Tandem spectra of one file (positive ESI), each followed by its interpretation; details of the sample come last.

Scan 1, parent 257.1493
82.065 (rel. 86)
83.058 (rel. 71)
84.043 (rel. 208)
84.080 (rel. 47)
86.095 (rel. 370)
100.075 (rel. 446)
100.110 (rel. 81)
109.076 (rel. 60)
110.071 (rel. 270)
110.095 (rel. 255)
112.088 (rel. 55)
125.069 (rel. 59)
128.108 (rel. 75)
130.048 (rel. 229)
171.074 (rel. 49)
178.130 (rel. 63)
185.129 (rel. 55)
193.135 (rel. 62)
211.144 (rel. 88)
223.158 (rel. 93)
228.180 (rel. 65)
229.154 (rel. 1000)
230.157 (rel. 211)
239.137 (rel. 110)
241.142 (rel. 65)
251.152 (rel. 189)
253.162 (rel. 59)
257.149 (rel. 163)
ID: Tentative composition C12H21N2O4+. (p = 0.58). tR 68 s.
Assigned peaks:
82.065 C5H8N+
84.043 C4H6NO+
84.080 C5H10N+
86.095 C5H12N+
100.075 C5H10NO+
109.076 C6H9N2+
110.095 C7H12N+
125.069 C6H9N2O+
128.108 C7H14NO+
130.048 C5H8NO3+
185.129 C9H17N2O2+ (C3H4O2 lost)
193.135 C11H17N2O+ (CH2O2 + H2O lost)
211.144 C11H19N2O2+ (CH2O2 lost)
229.154 C11H21N2O3+ (CO lost)
239.137 C12H19N2O3+ (H2O lost)
257.149 C12H21N2O4+ (precursor)

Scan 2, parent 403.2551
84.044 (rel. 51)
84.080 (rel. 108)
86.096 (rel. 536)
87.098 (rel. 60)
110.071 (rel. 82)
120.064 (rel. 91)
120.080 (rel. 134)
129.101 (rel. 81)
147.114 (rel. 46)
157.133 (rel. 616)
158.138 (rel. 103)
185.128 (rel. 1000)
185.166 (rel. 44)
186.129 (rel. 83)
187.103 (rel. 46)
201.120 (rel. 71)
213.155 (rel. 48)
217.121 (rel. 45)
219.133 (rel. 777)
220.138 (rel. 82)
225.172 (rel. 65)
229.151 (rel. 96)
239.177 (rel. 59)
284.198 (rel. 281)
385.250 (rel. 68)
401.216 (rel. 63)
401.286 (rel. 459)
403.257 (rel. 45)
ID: Ion C18H35N4O6+, likely [M+H]+ of C18H34N4O6; structure open. Class: Polypeptides. (p = 0.94). tR 78 s.
Assigned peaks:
84.044 C4H6NO+
84.080 C5H10N+
86.096 C5H12N+
110.071 C5H8N3+
120.064 C4H10NO3+
120.080 C8H10N+
129.101 C6H13N2O+
147.114 C6H15N2O2+
157.133 C8H17N2O+
185.128 C9H17N2O2+
185.166 C10H21N2O+
217.121 C14H17O2+
219.133 C9H19N2O4+
225.172 C11H21N4O+
239.177 C13H23N2O2+
284.198 C14H26N3O3+
403.257 C18H35N4O6+ (precursor)

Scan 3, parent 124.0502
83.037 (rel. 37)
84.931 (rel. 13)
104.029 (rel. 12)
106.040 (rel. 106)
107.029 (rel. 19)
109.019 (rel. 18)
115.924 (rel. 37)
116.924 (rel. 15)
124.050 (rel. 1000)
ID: Ion C5H6N3O+, likely [M+H]+ of C5H5N3O; structure open. (p = 0.95). tR 350 s.
Ranked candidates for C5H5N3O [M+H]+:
Pyrazinamide, NC(=O)c1cnccn1: 0.19
6-methanimidoyl-1H-pyrimidin-2-one, N=Cc1ccnc(=O)[nH]1: 0.03
N=c1nccc[nH]c1=O (in silico): 0.03
none of these: 0.75
Assigned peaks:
106.040 C5H4N3+ (H2O lost)
124.050 C5H6N3O+ (precursor)

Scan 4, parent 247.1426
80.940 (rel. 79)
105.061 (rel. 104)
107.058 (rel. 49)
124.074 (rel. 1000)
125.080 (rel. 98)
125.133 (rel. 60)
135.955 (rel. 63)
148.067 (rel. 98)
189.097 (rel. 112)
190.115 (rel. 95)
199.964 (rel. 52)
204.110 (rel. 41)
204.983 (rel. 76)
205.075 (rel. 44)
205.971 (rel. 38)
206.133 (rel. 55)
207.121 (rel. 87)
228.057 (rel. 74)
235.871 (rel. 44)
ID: Composition C12H20N2NaO2+; not identified further. This ion alone may not settle the call. (p = 0.90). tR 508 s.
Assigned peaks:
107.058 C4H8N2Na+
125.133 C9H17+

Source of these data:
Source given for the study: Escherichia coli
Acquired on: maXis 4G
Study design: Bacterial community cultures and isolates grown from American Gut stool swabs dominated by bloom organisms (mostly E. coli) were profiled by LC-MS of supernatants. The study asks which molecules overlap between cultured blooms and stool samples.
Medium: tryptic soy broth
Extract: solid-phase extraction, methanol eluate
Material: culture supernatant
Project: AMG Bloom Attack
Tags: bacteria, cultures, bloom
